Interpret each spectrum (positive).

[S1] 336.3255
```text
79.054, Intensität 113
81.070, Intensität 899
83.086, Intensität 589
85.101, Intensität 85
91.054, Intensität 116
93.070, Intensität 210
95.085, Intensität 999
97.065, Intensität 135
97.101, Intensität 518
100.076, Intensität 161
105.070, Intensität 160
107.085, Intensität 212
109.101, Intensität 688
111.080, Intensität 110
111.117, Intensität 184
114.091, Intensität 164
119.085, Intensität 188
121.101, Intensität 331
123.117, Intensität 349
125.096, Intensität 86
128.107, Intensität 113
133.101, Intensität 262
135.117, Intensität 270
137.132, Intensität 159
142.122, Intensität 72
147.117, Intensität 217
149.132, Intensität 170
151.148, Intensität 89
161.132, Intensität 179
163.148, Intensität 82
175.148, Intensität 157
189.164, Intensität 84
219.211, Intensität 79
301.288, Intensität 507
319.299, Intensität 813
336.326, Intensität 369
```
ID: C22H42NO+; most likely C22H41NO as [M+H]+. No structure assigned. Estimated probability 0.95. tR 5.9 min.
Fragment ions: 79.054 C6H7+ | 81.070 C6H9+ | 83.086 C6H11+ | 85.101 C6H13+ | 91.054 C7H7+ | 93.070 C7H9+ | 95.085 C7H11+ | 97.065 C6H9O+ | 97.101 C7H13+ | 100.076 C5H10NO+ | 105.070 C8H9+ | 107.085 C8H11+ | 109.101 C8H13+ | 111.080 C7H11O+ | 111.117 C8H15+ | 114.091 C6H12NO+ | 119.085 C9H11+ | 121.101 C9H13+ | 123.117 C9H15+ | 125.096 C8H13O+ | 128.107 C7H14NO+ | 133.101 C10H13+ | 135.117 C10H15+ | 137.132 C10H17+ loss of C12H25NO | 142.122 C8H16NO+ loss of C14H26 | 147.117 C11H15+ loss of C11H27NO | 149.132 C11H17+ loss of C11H25NO | 151.148 C11H19+ loss of C11H23NO | 161.132 C12H17+ loss of C10H25NO | 163.148 C12H19+ loss of C10H23NO | 175.148 C13H19+ loss of C9H23NO | 219.211 C16H27+ loss of C6H15NO | 301.288 C22H37+ loss of H2O + NH3 | 319.299 C22H39O+ loss of NH3 | 336.326 precursor

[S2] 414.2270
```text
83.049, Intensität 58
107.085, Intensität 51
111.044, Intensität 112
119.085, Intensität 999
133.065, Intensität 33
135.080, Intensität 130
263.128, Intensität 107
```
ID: Ion formula C24H32NO5+; adduct and structure open. Estimated probability 0.96. tR 5.3 min.
Fragment ions: 83.049 C5H7O+ | 107.085 C8H11+ | 111.044 C6H7O2+ | 119.085 C9H11+ | 135.080 C9H11O+ | 263.128 C15H19O4+ loss of C9H13NO

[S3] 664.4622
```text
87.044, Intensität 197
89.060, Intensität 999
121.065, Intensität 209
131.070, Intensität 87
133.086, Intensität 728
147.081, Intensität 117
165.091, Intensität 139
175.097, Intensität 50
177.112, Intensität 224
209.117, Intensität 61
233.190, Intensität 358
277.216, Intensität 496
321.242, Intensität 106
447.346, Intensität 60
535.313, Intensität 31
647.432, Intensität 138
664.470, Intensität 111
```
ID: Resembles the [M+NH4]+ spectrum of Nonoxynol-9 (CCCCCCCCCc1ccc(OCCOCCOCCOCCOCCOCCOCCOCCOCCO)cc1, m/z 634.4525); the precursor differs by +CH2O. That gives C34H62O11 ([M+NH4]+). Treat the relationship as a lead only. tR 5.2 min.
Fragment ions: 87.044 C4H7O2+ | 89.060 C4H9O2+ | 121.065 C8H9O+ | 131.070 C6H11O3+ | 133.086 C6H13O3+ | 147.081 C10H11O+ | 165.091 C10H13O2+ | 175.097 C8H15O4+ | 177.112 C8H17O4+ | 209.117 C12H17O3+ | 277.216 C18H29O2+ | 321.242 C20H33O3+ | 664.470 precursor

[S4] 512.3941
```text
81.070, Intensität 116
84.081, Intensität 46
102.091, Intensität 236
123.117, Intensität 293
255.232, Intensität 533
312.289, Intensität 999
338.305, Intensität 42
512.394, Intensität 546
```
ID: Ion formula probably C29H54NO6+. Estimated probability 0.77. tR 5.3 min.
Fragment ions: 81.070 C6H9+ | 84.081 C5H10N+ | 102.091 C5H12NO+ | 123.117 C9H15+ | 255.232 C16H31O2+ | 312.289 C19H38NO2+ | 338.305 C21H40NO2+ loss of C8H14O4 | 512.394 precursor

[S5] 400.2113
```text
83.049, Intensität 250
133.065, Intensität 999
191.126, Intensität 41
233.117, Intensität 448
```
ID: C23H30NO5+; most likely C23H26O5 as [M+NH4]+. No structure assigned. Likely class: Benzene and substituted derivatives. Estimated probability 0.95. tR 5.6 min.
Fragment ions: 83.049 C5H7O+ | 133.065 C9H9O+ | 233.117 C14H17O3+ loss of C9H13NO2

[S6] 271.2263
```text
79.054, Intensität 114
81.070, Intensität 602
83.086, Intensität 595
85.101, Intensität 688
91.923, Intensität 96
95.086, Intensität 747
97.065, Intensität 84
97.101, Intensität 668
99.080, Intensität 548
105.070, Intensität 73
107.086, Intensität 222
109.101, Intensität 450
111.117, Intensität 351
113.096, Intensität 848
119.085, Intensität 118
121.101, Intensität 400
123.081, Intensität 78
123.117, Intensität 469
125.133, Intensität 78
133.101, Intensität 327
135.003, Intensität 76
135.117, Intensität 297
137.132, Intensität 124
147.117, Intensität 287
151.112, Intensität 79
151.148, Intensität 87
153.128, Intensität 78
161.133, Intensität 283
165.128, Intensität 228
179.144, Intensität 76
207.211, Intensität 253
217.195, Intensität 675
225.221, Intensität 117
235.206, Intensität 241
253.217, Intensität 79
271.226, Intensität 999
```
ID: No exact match. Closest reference: 12-Hydroxy lauric acid, O=C(O)CCCCCCCCCCCO ([M+H]+ 217.1798), shifted by +54.0470 (+C4H6). That gives C16H30O3 ([M+H]+). The link is tentative. tR 5.2 min.
Fragment ions: 79.054 C6H7+ loss of C10H24O3 | 81.070 C6H9+ loss of C10H22O3 | 83.086 C6H11+ loss of C10H20O3 | 85.101 C6H13+ loss of C10H18O3 | 95.086 C7H11+ loss of C9H20O3 | 97.065 C6H9O+ loss of C10H22O2 | 97.101 C7H13+ loss of C9H18O3 | 99.080 C6H11O+ loss of C10H20O2 | 107.086 C8H11+ loss of C8H20O3 | 109.101 C8H13+ loss of C8H18O3 | 111.117 C8H15+ loss of C8H16O3 | 113.096 C7H13O+ loss of C9H18O2 | 121.101 C9H13+ loss of C7H18O3 | 123.117 C9H15+ loss of C7H16O3 | 125.133 C9H17+ loss of C7H14O3 | 133.101 C10H13+ loss of C6H18O3 | 135.117 C10H15+ loss of C6H16O3 | 137.132 C10H17+ loss of C6H14O3 | 147.117 C11H15+ loss of C5H16O3 | 151.148 C11H19+ loss of C5H12O3 | 153.128 C10H17O+ loss of C6H14O2 | 217.195 C16H25+ loss of 3 H2O | 235.206 C16H27O+ loss of 2 H2O | 253.217 C16H29O2+ loss of H2O | 271.226 precursor

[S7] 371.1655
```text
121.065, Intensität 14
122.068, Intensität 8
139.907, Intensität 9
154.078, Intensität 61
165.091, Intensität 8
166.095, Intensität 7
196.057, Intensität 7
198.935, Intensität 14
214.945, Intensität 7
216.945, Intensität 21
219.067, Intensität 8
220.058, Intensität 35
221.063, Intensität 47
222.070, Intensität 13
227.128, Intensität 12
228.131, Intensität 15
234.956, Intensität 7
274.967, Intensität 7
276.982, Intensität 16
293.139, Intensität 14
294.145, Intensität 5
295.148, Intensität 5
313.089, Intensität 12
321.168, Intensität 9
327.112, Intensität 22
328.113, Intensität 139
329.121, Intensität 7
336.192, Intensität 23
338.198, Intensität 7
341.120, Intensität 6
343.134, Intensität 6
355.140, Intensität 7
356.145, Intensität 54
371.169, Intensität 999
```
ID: Not annotated. tR 5.6 min.

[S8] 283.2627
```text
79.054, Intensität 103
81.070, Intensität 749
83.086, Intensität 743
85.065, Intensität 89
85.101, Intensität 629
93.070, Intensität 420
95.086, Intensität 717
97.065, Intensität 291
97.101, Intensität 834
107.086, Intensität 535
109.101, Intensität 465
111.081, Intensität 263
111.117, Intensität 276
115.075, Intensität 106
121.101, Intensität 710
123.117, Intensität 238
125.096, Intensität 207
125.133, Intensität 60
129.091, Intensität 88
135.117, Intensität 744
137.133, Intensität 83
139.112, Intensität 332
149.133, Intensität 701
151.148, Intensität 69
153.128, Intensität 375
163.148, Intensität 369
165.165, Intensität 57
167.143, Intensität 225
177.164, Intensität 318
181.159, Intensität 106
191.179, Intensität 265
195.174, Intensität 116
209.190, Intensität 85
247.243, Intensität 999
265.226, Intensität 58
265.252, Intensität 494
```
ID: Ion formula C18H35O2+; adduct and structure open. Estimated probability 1.00. tR 5.7 min.
Fragment ions: 79.054 C6H7+ | 81.070 C6H9+ | 83.086 C6H11+ | 85.065 C5H9O+ loss of C13H26O | 85.101 C6H13+ loss of C12H22O2 | 93.070 C7H9+ loss of C11H26O2 | 95.086 C7H11+ loss of C11H24O2 | 97.065 C6H9O+ loss of C12H26O | 97.101 C7H13+ loss of C11H22O2 | 107.086 C8H11+ loss of C10H24O2 | 109.101 C8H13+ loss of C10H22O2 | 111.081 C7H11O+ loss of C11H24O | 111.117 C8H15+ loss of C10H20O2 | 115.075 C6H11O2+ loss of C12H24 | 121.101 C9H13+ loss of C9H22O2 | 123.117 C9H15+ loss of C9H20O2 | 125.096 C8H13O+ loss of C10H22O | 125.133 C9H17+ loss of C9H18O2 | 129.091 C7H13O2+ loss of C11H22 | 135.117 C10H15+ loss of C8H20O2 | 137.133 C10H17+ loss of C8H18O2 | 139.112 C9H15O+ loss of C9H20O | 149.133 C11H17+ loss of C7H18O2 | 151.148 C11H19+ loss of C7H16O2 | 153.128 C10H17O+ loss of C8H18O | 165.165 C12H21+ loss of C6H14O2 | 167.143 C11H19O+ loss of C7H16O | 181.159 C12H21O+ loss of C6H14O | 195.174 C13H23O+ loss of C5H12O | 209.190 C14H25O+ loss of C4H10O | 247.243 C18H31+ loss of 2 H2O | 265.252 C18H33O+ loss of H2O

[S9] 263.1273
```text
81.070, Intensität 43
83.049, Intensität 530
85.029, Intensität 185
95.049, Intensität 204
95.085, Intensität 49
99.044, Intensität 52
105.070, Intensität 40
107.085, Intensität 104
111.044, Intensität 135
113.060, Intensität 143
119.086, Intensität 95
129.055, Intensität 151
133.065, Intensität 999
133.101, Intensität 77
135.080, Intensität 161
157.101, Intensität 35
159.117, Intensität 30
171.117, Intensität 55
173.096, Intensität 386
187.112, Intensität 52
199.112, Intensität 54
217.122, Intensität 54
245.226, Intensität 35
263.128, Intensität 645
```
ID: Ion formula C15H19O4+; adduct and structure open. Estimated probability 0.99. tR 5.4 min.
Fragment ions: 81.070 C6H9+ loss of C9H10O4 | 83.049 C5H7O+ loss of C10H12O3 | 85.029 C4H5O2+ loss of C11H14O2 | 95.049 C6H7O+ loss of C9H12O3 | 95.085 C7H11+ loss of C8H8O4 | 99.044 C5H7O2+ loss of C10H12O2 | 105.070 C8H9+ loss of C7H10O4 | 107.085 C8H11+ loss of C7H8O4 | 111.044 C6H7O2+ loss of C9H12O2 | 113.060 C6H9O2+ loss of C9H10O2 | 119.086 C9H11+ loss of C6H8O4 | 129.055 C6H9O3+ loss of C9H10O | 133.065 C9H9O+ loss of C6H10O3 | 133.101 C10H13+ loss of C5H6O4 | 135.080 C9H11O+ loss of C6H8O3 | 171.117 C13H15+ loss of C2H4O4 | 173.096 C12H13O+ loss of C3H6O3 | 187.112 C13H15O+ loss of C2H4O3 | 199.112 C14H15O+ loss of CH2O2 + H2O | 217.122 C14H17O2+ loss of CH2O2 | 263.128 precursor

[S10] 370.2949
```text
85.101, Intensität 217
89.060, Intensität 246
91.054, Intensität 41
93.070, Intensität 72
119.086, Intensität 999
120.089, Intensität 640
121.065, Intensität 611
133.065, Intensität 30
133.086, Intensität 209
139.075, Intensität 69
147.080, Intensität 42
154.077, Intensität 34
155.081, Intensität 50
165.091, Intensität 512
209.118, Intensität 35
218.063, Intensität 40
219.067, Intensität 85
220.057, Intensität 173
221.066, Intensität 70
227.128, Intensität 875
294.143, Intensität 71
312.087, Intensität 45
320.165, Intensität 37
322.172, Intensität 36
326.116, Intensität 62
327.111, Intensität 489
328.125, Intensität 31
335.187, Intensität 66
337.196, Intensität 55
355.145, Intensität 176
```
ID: C21H40NO4+; most likely C21H36O4 as [M+NH4]+. No structure assigned. Estimated probability 0.95. tR 5.6 min.
Chance of each structure for C21H36O4 [M+NH4]+: CCCCCCC(C)(C)c1ccc(OCCOCCOCCO)cc1 (13%) | 2-[2-[2-(4-nonylphenoxy)ethoxy]ethoxy]ethanol, CCCCCCCCCc1ccc(OCCOCCOCCO)cc1 (6%) | not listed (81%)
Fragment ions: 85.101 C6H13+ | 91.054 C7H7+ | 93.070 C7H9+ | 119.086 C9H11+ | 121.065 C8H9O+ | 139.075 C8H11O2+ | 147.080 C10H11O+ | 165.091 C10H13O2+ | 227.128 C12H19O4+ loss of C9H21N

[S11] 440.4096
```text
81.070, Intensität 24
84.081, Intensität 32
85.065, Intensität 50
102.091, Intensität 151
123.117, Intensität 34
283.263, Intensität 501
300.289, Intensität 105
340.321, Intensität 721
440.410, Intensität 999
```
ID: C27H54NO3+; most likely C27H53NO3 as [M+H]+. No structure assigned. Likely class: Fatty Acyls. Estimated probability 0.98. tR 5.8 min.
Chance of each structure for C27H53NO3 [M+H]+: CCCCCCCCCCCCCCCC(=O)OCCN1C(C)(C)CC(O)CC1(C)C (in silico) (20%) | not listed (80%)
Fragment ions: 84.081 C5H10N+ | 85.065 C5H9O+ | 102.091 C5H12NO+ | 123.117 C9H15+ | 283.263 C18H35O2+ loss of C9H19NO | 300.289 C18H38NO2+ loss of C9H16O | 340.321 C21H42NO2+ loss of C6H12O | 440.410 precursor

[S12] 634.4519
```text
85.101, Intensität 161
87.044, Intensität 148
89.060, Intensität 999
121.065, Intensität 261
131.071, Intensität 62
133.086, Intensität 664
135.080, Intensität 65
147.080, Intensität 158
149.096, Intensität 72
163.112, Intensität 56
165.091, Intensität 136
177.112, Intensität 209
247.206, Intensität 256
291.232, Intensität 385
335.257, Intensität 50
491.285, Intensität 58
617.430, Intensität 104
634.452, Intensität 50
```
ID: [M+NH4]+ of Nonoxynol-9 (C33H60O10); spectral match. CCCCCCCCCc1ccc(OCCOCCOCCOCCOCCOCCOCCOCCOCCO)cc1 Regioisomers cannot be ruled out by MS2. Belongs to Phenol ethers. tR 5.6 min.
Fragment ions: 85.101 C6H13+ (*CCCCCC) | 87.044 C4H7O2+ | 89.060 C4H9O2+ (*CCOCCO) | 121.065 C8H9O+ | 131.071 C6H11O3+ | 133.086 C6H13O3+ (*CCOCCOCCO) | 135.080 C9H11O+ | 147.080 C10H11O+ | 149.096 C10H13O+ | 163.112 C11H15O+ | 165.091 C10H13O2+ | 177.112 C8H17O4+ (*CCOCCOCCOCCO) | 247.206 C17H27O+ (*CCOc1ccc(CCCCCCCCC)cc1) | 291.232 C19H31O2+ (*CCOCCOc1ccc(CCCCCCCCC)cc1) | 335.257 C21H35O3+ (*CCOCCOCCOc1ccc(CCCCCCCCC)cc1) | 491.285 C24H43O10+ (*c1ccc(OCCOCCOCCOCCOCCOCCOCCOCCOCCO)cc1) | 634.452 precursor

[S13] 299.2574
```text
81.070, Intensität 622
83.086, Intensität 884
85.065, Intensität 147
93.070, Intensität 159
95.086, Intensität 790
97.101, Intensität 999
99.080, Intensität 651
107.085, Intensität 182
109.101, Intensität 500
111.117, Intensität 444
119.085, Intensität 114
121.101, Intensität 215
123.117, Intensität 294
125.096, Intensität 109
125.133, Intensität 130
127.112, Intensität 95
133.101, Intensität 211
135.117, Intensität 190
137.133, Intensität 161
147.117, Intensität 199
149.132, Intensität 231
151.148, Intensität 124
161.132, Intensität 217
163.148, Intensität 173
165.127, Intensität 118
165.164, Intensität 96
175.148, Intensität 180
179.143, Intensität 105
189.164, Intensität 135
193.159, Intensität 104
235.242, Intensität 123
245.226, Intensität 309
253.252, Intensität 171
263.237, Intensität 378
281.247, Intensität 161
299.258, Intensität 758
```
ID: Ion formula C18H35O3+; adduct and structure open. Estimated probability 0.94. tR 5.7 min.
Fragment ions: 81.070 C6H9+ | 83.086 C6H11+ | 85.065 C5H9O+ | 93.070 C7H9+ | 95.086 C7H11+ | 97.101 C7H13+ | 99.080 C6H11O+ | 107.085 C8H11+ loss of C10H24O3 | 109.101 C8H13+ loss of C10H22O3 | 111.117 C8H15+ loss of C10H20O3 | 119.085 C9H11+ loss of C9H24O3 | 121.101 C9H13+ loss of C9H22O3 | 123.117 C9H15+ loss of C9H20O3 | 125.096 C8H13O+ loss of C10H22O2 | 125.133 C9H17+ loss of C9H18O3 | 127.112 C8H15O+ loss of C10H20O2 | 133.101 C10H13+ loss of C8H22O3 | 135.117 C10H15+ loss of C8H20O3 | 137.133 C10H17+ loss of C8H18O3 | 147.117 C11H15+ loss of C7H20O3 | 149.132 C11H17+ loss of C7H18O3 | 151.148 C11H19+ loss of C7H16O3 | 161.132 C12H17+ loss of C6H18O3 | 163.148 C12H19+ loss of C6H16O3 | 165.164 C12H21+ loss of C6H14O3 | 235.242 C17H31+ loss of CH2O2 + H2O | 245.226 C18H29+ loss of 3 H2O | 253.252 C17H33O+ loss of CH2O2 | 263.237 C18H31O+ loss of 2 H2O | 281.247 C18H33O2+ loss of H2O | 299.258 precursor

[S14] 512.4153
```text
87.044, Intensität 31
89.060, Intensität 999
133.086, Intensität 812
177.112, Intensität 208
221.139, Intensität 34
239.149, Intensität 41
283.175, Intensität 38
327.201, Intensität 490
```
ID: C26H58NO8+; most likely C26H54O8 as [M+NH4]+. No structure assigned. Likely class: Organooxygen compounds. Estimated probability 0.96. tR 5.7 min.
Chance of each structure for C26H54O8 [M+NH4]+: Dodecylheptaglycol, CCCCCCCCCCCCOCCOCCOCCOCCOCCOCCOCCO (30%) | CCCCCCCCCCC(C)OCCOCCOCCOCCOCCOCCOCCO (in silico) (5%) | not listed (65%)
Fragment ions: 89.060 C4H9O2+ | 133.086 C6H13O3+ | 177.112 C8H17O4+ | 239.149 C10H23O6+ | 327.201 C14H31O8+ loss of C12H27N

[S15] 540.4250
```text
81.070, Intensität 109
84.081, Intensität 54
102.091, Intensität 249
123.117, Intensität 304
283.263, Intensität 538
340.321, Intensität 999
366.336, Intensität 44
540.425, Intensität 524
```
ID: Ion formula C31H58NO6+; adduct and structure open. Likely class: Fatty Acyls. Estimated probability 0.99. tR 5.9 min.
Fragment ions: 81.070 C6H9+ | 84.081 C5H10N+ | 102.091 C5H12NO+ | 123.117 C9H15+ | 283.263 C18H35O2+ | 340.321 C21H42NO2+ | 366.336 C23H44NO2+ loss of C8H14O4 | 540.425 precursor

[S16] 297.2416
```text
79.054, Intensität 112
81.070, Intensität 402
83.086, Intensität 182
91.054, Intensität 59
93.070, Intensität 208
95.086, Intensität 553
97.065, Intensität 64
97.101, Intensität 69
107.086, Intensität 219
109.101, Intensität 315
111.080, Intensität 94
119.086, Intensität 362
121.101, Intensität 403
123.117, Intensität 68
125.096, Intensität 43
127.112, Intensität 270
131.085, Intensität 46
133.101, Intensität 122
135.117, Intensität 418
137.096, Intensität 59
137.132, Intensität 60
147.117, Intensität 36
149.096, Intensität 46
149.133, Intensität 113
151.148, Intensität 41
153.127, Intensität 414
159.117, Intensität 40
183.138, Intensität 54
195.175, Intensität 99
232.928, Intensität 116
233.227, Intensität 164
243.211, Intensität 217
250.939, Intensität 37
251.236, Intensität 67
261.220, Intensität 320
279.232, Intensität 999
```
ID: Ion formula C18H33O3+; adduct and structure open. Estimated probability 1.00. tR 5.6 min.
Fragment ions: 79.054 C6H7+ | 81.070 C6H9+ | 83.086 C6H11+ | 91.054 C7H7+ | 93.070 C7H9+ | 95.086 C7H11+ | 97.065 C6H9O+ | 97.101 C7H13+ | 107.086 C8H11+ loss of C10H22O3 | 109.101 C8H13+ loss of C10H20O3 | 111.080 C7H11O+ loss of C11H22O2 | 119.086 C9H11+ loss of C9H22O3 | 121.101 C9H13+ loss of C9H20O3 | 123.117 C9H15+ loss of C9H18O3 | 125.096 C8H13O+ loss of C10H20O2 | 127.112 C8H15O+ loss of C10H18O2 | 131.085 C10H11+ loss of C8H22O3 | 133.101 C10H13+ loss of C8H20O3 | 135.117 C10H15+ loss of C8H18O3 | 137.096 C9H13O+ loss of C9H20O2 | 137.132 C10H17+ loss of C8H16O3 | 149.096 C10H13O+ loss of C8H20O2 | 149.133 C11H17+ loss of C7H16O3 | 151.148 C11H19+ loss of C7H14O3 | 153.127 C10H17O+ loss of C8H16O2 | 183.138 C11H19O2+ loss of C7H14O | 195.175 C13H23O+ loss of C5H10O2 | 233.227 C17H29+ loss of CH2O2 + H2O | 243.211 C18H27+ loss of 3 H2O | 251.236 C17H31O+ loss of CH2O2 | 261.220 C18H29O+ loss of 2 H2O | 279.232 C18H31O2+ loss of H2O

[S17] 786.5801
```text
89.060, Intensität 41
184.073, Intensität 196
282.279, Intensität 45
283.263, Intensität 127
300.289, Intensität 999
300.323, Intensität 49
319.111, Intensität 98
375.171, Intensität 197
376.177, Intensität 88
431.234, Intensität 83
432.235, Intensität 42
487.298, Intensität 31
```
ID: No confident match or formula. tR 5.9 min.

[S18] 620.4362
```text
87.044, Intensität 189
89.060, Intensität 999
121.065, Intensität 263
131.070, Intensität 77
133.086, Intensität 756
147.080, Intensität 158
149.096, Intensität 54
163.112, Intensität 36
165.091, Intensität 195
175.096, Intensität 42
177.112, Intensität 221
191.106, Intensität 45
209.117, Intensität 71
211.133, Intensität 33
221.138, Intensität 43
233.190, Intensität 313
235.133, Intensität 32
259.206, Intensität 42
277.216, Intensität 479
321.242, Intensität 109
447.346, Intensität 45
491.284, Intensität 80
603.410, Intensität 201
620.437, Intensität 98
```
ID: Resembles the [M+NH4]+ spectrum of Nonoxynol-9 (CCCCCCCCCc1ccc(OCCOCCOCCOCCOCCOCCOCCOCCOCCO)cc1, m/z 634.4525); the precursor differs by -CH2. Likely C32H58O10, observed as [M+NH4]+. Reads as one CH2 fewer (demethylated form or lower homolog). The scaffold is a hypothesis. tR 5.2 min.
Fragment ions: 87.044 C4H7O2+ | 89.060 C4H9O2+ | 121.065 C8H9O+ | 131.070 C6H11O3+ | 133.086 C6H13O3+ | 147.080 C10H11O+ | 149.096 C10H13O+ | 163.112 C11H15O+ | 165.091 C10H13O2+ | 175.096 C8H15O4+ | 177.112 C8H17O4+ | 191.106 C12H15O2+ | 209.117 C12H17O3+ | 211.133 C12H19O3+ | 221.138 C10H21O5+ | 233.190 C16H25O+ | 259.206 C18H27O+ | 277.216 C18H29O2+ | 321.242 C20H33O3+ | 491.284 C24H43O10+ loss of C8H19N | 603.410 C32H59O10+ loss of NH3 | 620.437 precursor

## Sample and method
Sample origin: Homo sapiens
Acquired on: Q Exactive
Sample: clinical group: no disease reported; extract: methanol-water (1:1); material: tooth powder; method: C18 reverse phase, ESI positive, Q Exactive
Data set: phase2 1000 teeth
